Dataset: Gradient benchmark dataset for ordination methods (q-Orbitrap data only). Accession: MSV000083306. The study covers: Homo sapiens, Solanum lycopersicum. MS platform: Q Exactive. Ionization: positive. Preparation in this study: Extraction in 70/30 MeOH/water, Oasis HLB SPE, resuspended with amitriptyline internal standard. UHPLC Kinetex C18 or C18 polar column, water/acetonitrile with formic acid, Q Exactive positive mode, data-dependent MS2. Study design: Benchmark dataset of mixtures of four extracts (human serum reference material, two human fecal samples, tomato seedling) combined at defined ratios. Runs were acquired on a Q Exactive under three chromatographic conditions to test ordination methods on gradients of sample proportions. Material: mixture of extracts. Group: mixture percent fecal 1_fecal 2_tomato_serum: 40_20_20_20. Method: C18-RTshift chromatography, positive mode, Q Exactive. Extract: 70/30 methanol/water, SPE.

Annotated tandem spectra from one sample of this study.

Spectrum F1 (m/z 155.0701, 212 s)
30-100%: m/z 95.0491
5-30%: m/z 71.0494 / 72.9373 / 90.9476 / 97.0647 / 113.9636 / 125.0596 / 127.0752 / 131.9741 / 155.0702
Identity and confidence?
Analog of 3,4-Dimethoxy-5-hydroxybenzaldehyde (COc1cc(C=O)cc(O)c1OC); mass difference -27.9949, -CO. So [M+H]+ of C8H10O3. The formula is firmer than the structure.
Peak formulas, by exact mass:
95.0491 C6H7O+
127.0752 C7H11O2+
155.0702 C8H11O3+ precursor

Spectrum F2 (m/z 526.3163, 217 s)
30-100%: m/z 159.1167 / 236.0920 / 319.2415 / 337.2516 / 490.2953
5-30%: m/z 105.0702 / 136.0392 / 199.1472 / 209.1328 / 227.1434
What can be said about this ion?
Ion formula probably C31H44NO6+.
Peak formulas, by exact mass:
105.0702 C8H9+
136.0392 C7H6NO2+
159.1167 C12H15+
199.1472 C15H19+
209.1328 C16H17+
227.1434 C16H19O+
236.0920 C12H14NO4+
319.2415 C24H31+
337.2516 C24H33O+
490.2953 C31H40NO4+

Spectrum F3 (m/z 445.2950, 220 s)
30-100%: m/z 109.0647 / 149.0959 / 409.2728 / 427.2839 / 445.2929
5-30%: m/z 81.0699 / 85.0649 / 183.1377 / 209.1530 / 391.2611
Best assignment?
Composition C27H41O5+; not identified further.
Peak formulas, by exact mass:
81.0699 C6H9+
85.0649 C5H9O+
109.0647 C7H9O+
149.0959 C10H13O+
183.1377 C11H19O2+
209.1530 C13H21O2+
409.2728 C27H37O3+
427.2839 C27H39O4+
445.2929 C27H41O5+ precursor

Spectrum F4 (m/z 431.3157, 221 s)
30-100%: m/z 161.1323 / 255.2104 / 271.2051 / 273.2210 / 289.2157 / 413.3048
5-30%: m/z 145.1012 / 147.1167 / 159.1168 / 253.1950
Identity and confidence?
Composition C27H43O4+; not identified further.
Peak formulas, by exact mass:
145.1012 C11H13+
147.1167 C11H15+
159.1168 C12H15+
161.1323 C12H17+
253.1950 C19H25+
255.2104 C19H27+
271.2051 C19H27O+
273.2210 C19H29O+
289.2157 C19H29O2+
413.3048 C27H41O3+

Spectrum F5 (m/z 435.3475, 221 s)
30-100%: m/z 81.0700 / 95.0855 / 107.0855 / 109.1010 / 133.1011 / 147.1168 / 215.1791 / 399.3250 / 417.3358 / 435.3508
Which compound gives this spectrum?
Composition C27H47O4+; not identified further. Class: Steroids and steroid derivatives.
Peak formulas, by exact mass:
81.0700 C6H9+
95.0855 C7H11+
107.0855 C8H11+
109.1010 C8H13+
147.1168 C11H15+
215.1791 C16H23+
399.3250 C27H43O2+
417.3358 C27H45O3+
435.3508 C27H47O4+ precursor

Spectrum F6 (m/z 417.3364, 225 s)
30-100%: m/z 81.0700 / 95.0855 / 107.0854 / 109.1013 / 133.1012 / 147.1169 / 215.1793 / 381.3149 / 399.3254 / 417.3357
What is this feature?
Composition C27H45O3+; not identified further. Class: Steroids and steroid derivatives.
Peak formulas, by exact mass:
81.0700 C6H9+
95.0855 C7H11+
107.0854 C8H11+
109.1013 C8H13+
147.1169 C11H15+
215.1793 C16H23+
381.3149 C27H41O+
399.3254 C27H43O2+
417.3357 C27H45O3+ precursor

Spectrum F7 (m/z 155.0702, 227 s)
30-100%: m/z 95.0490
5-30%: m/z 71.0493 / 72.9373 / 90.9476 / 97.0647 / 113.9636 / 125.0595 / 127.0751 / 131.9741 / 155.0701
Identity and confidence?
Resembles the [M+H]+ spectrum of 3,4-Dimethoxy-5-hydroxybenzaldehyde (COc1cc(C=O)cc(O)c1OC, m/z 183.0652); the precursor differs by -CO. Formula C8H10O3, [M+H]+. Treat the relationship as a lead only.
Peak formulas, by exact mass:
95.0490 C6H7O+
127.0751 C7H11O2+
155.0701 C8H11O3+ precursor

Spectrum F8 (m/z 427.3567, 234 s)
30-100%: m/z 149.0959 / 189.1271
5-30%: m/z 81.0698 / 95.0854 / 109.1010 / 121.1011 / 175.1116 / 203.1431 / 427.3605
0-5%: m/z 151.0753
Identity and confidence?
Composition C29H47O2+; not identified further. Class: Prenol lipids.
Peak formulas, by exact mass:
81.0698 C6H9+
95.0854 C7H11+
109.1010 C8H13+
149.0959 C10H13O+
151.0753 C9H11O2+
175.1116 C12H15O+
189.1271 C13H17O+
203.1431 C14H19O+
427.3605 C29H47O2+ precursor

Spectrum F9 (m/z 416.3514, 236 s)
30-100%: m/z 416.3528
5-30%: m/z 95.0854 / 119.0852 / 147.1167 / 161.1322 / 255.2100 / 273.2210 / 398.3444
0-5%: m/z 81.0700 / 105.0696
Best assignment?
Tomatidine, CC1CCC2(NC1)OC1CC3C4CCC5CC(O)CCC5(C)C4CCC3(C)C1C2C or a close isomer (C27H45NO2, [M+H]+). Class: Steroids and steroid derivatives.
Structure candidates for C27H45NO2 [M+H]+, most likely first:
Tomatidine, CC1CCC2(NC1)OC1CC3C4CCC5CC(O)CCC5(C)C4CCC3(C)C1C2C (40%)
not listed (60%)
Peak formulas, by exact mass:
81.0700 C6H9+
95.0854 C7H11+
105.0696 C8H9+
119.0852 C9H11+
147.1167 C11H15+
161.1322 C12H17+
255.2100 C19H27+
273.2210 C19H29O+
416.3528 C27H46NO2+ precursor

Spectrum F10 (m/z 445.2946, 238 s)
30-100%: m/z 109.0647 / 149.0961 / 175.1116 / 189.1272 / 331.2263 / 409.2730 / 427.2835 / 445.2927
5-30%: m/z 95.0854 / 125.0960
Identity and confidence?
Likely formula C27H40O5 ([M+H]+, ion C27H41O5+).
Structure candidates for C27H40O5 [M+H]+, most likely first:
CC1CCC2(OC1)OC1CC3C4CCC5=CC(O)C(O)CC5(C)C4CC(=O)C3(C)C1C2C (19%)
CC1CCC2(OC1)OC1CC3C4CCC5CC(O)(O)CCC5(C)C4=CC(=O)C3(C)C1C2C (5%)
not listed (76%)
Peak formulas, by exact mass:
95.0854 C7H11+
109.0647 C7H9O+
125.0960 C8H13O+
149.0961 C10H13O+
175.1116 C12H15O+
189.1272 C13H17O+
331.2263 C21H31O3+
409.2730 C27H37O3+
427.2835 C27H39O4+
445.2927 C27H41O5+ precursor

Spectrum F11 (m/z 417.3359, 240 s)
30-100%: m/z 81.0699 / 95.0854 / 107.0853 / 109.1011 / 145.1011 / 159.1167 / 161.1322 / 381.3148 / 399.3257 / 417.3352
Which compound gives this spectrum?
Composition C27H45O3+; not identified further. Class: Steroids and steroid derivatives.
Peak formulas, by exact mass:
81.0699 C6H9+
95.0854 C7H11+
107.0853 C8H11+
109.1011 C8H13+
145.1011 C11H13+
159.1167 C12H15+
161.1322 C12H17+
381.3148 C27H41O+
399.3257 C27H43O2+
417.3352 C27H45O3+ precursor

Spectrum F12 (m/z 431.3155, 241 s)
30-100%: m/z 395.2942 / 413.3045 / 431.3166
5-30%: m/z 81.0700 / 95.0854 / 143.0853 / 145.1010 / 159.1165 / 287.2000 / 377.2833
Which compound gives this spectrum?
Composition C27H43O4+; not identified further. Class: Steroids and steroid derivatives.
Peak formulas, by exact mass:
81.0700 C6H9+
95.0854 C7H11+
143.0853 C11H11+
145.1010 C11H13+
159.1165 C12H15+
287.2000 C19H27O2+
377.2833 C27H37O+
395.2942 C27H39O2+
413.3045 C27H41O3+
431.3166 C27H43O4+ precursor

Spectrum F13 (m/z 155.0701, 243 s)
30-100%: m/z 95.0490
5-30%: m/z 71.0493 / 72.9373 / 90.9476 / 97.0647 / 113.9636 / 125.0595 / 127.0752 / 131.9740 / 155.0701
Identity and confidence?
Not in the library, but it fragments like 3,4-Dimethoxy-5-hydroxybenzaldehyde (COc1cc(C=O)cc(O)c1OC) offset by -27.9949 = -CO. Formula C8H10O3, [M+H]+. The scaffold is a hypothesis.
Peak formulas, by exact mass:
95.0490 C6H7O+
127.0752 C7H11O2+
155.0701 C8H11O3+ precursor

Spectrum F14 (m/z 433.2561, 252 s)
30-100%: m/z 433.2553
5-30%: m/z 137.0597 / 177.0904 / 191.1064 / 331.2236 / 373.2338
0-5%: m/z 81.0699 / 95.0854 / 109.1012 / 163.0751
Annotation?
Likely formula C23H38O6 ([M+Na]+, ion C23H38NaO6+).
Peak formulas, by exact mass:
81.0699 C6H9+
95.0854 C7H11+
109.1012 C8H13+
137.0597 C8H9O2+
163.0751 C10H11O2+
177.0904 C11H13O2+
191.1064 C12H15O2+
331.2236 C19H32NaO3+
373.2338 C21H34NaO4+
433.2553 C23H38NaO6+ precursor

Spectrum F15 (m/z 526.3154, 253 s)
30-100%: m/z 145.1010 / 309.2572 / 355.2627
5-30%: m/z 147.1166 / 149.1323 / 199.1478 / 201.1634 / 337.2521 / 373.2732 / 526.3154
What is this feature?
Level 4: C31H44NO6+.
Peak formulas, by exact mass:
145.1010 C11H13+
147.1166 C11H15+
149.1323 C11H17+
199.1478 C15H19+
201.1634 C15H21+
309.2572 C23H33+
337.2521 C24H33O+
355.2627 C24H35O2+
373.2732 C24H37O3+
526.3154 C31H44NO6+ precursor

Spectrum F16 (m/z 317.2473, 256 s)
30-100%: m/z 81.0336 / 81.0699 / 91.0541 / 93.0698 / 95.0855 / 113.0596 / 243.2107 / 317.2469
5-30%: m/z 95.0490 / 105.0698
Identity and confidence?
Composition C21H33O2+; not identified further.
Structure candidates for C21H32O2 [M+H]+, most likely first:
5beta-pregnan-3,20-dione, CC(=O)C1CCC2C3CCC4CC(=O)CCC4(C)C3CCC12C (3%)
pregn-20-yne-3,17-diol, (3alpha,5beta,17alpha)-, C#CC1(O)CCC2C3CCC4CC(O)CCC4(C)C3CCC21C (3%)
not listed (94%)
Peak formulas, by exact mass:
81.0336 C5H5O+
81.0699 C6H9+
91.0541 C7H7+
93.0698 C7H9+
95.0490 C6H7O+
95.0855 C7H11+
105.0698 C8H9+
113.0596 C6H9O2+
243.2107 C18H27+
317.2469 C21H33O2+ precursor

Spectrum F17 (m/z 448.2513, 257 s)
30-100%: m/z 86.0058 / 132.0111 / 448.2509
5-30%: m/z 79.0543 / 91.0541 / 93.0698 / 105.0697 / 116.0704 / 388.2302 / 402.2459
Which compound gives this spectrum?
Formula only (level 4): C25H37NO4S, [M+H]+.
Peak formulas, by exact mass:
79.0543 C6H7+
86.0058 C3H4NS+
91.0541 C7H7+
93.0698 C7H9+
105.0697 C8H9+
116.0704 C5H10NO2+
132.0111 C4H6NO2S+
388.2302 C23H34NO2S+
402.2459 C24H36NO2S+
448.2509 C25H38NO4S+ precursor

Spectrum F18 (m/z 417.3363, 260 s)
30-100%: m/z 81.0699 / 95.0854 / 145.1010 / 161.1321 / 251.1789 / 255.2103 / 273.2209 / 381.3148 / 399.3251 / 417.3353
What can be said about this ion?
Composition C27H45O3+; not identified further. Class: Steroids and steroid derivatives.
Peak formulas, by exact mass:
81.0699 C6H9+
95.0854 C7H11+
145.1010 C11H13+
161.1321 C12H17+
255.2103 C19H27+
273.2209 C19H29O+
381.3148 C27H41O+
399.3251 C27H43O2+
417.3353 C27H45O3+ precursor

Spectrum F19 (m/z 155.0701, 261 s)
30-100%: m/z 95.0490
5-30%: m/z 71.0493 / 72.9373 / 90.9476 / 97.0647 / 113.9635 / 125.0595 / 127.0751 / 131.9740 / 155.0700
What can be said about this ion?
Level 3: related to the [M+H]+ ion of 3,4-Dimethoxy-5-hydroxybenzaldehyde, COc1cc(C=O)cc(O)c1OC, with -CO (-27.9949 Da). Ion C8H11O3+, neutral C8H10O3. The scaffold is a hypothesis.
Peak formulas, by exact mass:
95.0490 C6H7O+
127.0751 C7H11O2+
155.0700 C8H11O3+ precursor

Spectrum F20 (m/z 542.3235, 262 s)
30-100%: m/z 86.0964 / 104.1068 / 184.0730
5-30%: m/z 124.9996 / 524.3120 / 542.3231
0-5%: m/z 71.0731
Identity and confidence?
[M+H]+ of LPC 20:5, C28H48NO7P (rule-based lipid annotation).
Peak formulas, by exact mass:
86.0964 C5H12N+
104.1068 C5H14NO+
124.9996 C2H6O4P+
184.0730 C5H15NO4P+
524.3120 C28H47NO6P+
542.3231 C28H49NO7P+ precursor

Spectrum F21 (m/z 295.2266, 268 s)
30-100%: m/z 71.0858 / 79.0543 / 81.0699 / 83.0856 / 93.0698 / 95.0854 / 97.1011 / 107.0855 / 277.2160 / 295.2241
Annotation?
Tentative: FA 18:3;O (C18H30O3, [M+H]+). Only the carbons, unsaturation and extra oxygens of the chain are known. Class: fatty acid.
Peak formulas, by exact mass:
71.0858 C5H11+
79.0543 C6H7+
81.0699 C6H9+
83.0856 C6H11+
93.0698 C7H9+
95.0854 C7H11+
97.1011 C7H13+
107.0855 C8H11+
277.2160 C18H29O2+
295.2241 C18H31O3+ precursor

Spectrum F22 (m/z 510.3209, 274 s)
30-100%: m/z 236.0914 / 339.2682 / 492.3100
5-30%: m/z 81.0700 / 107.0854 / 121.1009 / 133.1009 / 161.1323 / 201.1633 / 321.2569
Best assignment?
Ion formula probably C31H44NO5+.
Peak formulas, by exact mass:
81.0700 C6H9+
107.0854 C8H11+
161.1323 C12H17+
201.1633 C15H21+
236.0914 C12H14NO4+
321.2569 C24H33+
339.2682 C24H35O+
492.3100 C31H42NO4+

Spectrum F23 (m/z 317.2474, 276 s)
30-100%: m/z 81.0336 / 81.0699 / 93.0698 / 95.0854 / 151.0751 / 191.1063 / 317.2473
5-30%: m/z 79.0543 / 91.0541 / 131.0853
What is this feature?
Composition C21H33O2+; not identified further.
Peak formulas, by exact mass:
79.0543 C6H7+
81.0336 C5H5O+
81.0699 C6H9+
91.0541 C7H7+
93.0698 C7H9+
95.0854 C7H11+
131.0853 C10H11+
151.0751 C9H11O2+
191.1063 C12H15O2+
317.2473 C21H33O2+ precursor

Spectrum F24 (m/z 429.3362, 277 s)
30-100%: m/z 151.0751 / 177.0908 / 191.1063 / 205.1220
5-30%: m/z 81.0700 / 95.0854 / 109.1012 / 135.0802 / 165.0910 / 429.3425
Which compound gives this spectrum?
Composition C28H45O3+; not identified further. Class: Prenol lipids.
Peak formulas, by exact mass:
81.0700 C6H9+
95.0854 C7H11+
109.1012 C8H13+
135.0802 C9H11O+
151.0751 C9H11O2+
165.0910 C10H13O2+
177.0908 C11H13O2+
191.1063 C12H15O2+
205.1220 C13H17O2+

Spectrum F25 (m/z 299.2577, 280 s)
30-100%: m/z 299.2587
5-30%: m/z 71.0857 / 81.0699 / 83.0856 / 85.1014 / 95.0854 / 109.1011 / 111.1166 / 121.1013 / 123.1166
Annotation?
Composition C18H35O3+; not identified further. Class: Glycerolipids.
Peak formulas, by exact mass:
71.0857 C5H11+
81.0699 C6H9+
83.0856 C6H11+
85.1014 C6H13+
95.0854 C7H11+
109.1011 C8H13+
111.1166 C8H15+
299.2587 C18H35O3+ precursor

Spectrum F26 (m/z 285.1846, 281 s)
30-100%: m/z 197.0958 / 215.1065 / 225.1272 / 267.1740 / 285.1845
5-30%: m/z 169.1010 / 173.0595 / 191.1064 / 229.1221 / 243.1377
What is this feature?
Composition C19H25O2+; not identified further. Possibly formed in the source.
Peak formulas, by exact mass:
169.1010 C13H13+
173.0595 C11H9O2+
191.1064 C12H15O2+
197.0958 C14H13O+
215.1065 C14H15O2+
225.1272 C16H17O+
229.1221 C15H17O2+
243.1377 C16H19O2+
267.1740 C19H23O+
285.1845 C19H25O2+ precursor

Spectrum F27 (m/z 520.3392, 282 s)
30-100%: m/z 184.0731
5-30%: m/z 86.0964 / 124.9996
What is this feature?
LPC 18:2, C26H50NO7P, [M+H]+ (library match). Double-bond position and branching are not determined. Class: lysophosphatidylcholine.
Peak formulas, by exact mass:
86.0964 C5H12N+
124.9996 C2H6O4P+
184.0731 C5H15NO4P+

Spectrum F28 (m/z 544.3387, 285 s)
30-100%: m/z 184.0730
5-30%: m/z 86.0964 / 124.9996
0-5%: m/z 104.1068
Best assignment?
Fragments are those of a lysophosphatidylcholine. Mass fits LPC 20:4, C28H50NO7P, as [M+H]+. The chain is known only by its carbons and double bonds.
Peak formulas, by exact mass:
86.0964 C5H12N+
124.9996 C2H6O4P+
184.0730 C5H15NO4P+

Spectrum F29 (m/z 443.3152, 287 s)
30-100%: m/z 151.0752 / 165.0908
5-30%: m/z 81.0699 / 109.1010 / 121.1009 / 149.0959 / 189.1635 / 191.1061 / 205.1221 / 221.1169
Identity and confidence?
Composition C28H43O4+; not identified further. Class: Prenol lipids.
Peak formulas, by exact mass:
81.0699 C6H9+
109.1010 C8H13+
149.0959 C10H13O+
151.0752 C9H11O2+
165.0908 C10H13O2+
189.1635 C14H21+
191.1061 C12H15O2+
205.1221 C13H17O2+
221.1169 C13H17O3+

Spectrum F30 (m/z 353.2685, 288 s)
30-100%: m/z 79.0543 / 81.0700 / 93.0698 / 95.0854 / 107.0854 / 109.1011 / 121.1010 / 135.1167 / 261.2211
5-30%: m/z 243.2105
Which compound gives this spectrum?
Composition C21H37O4+; not identified further. Class: Fatty Acyls.
Peak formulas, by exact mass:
79.0543 C6H7+
81.0700 C6H9+
93.0698 C7H9+
95.0854 C7H11+
107.0854 C8H11+
109.1011 C8H13+
243.2105 C18H27+
261.2211 C18H29O+
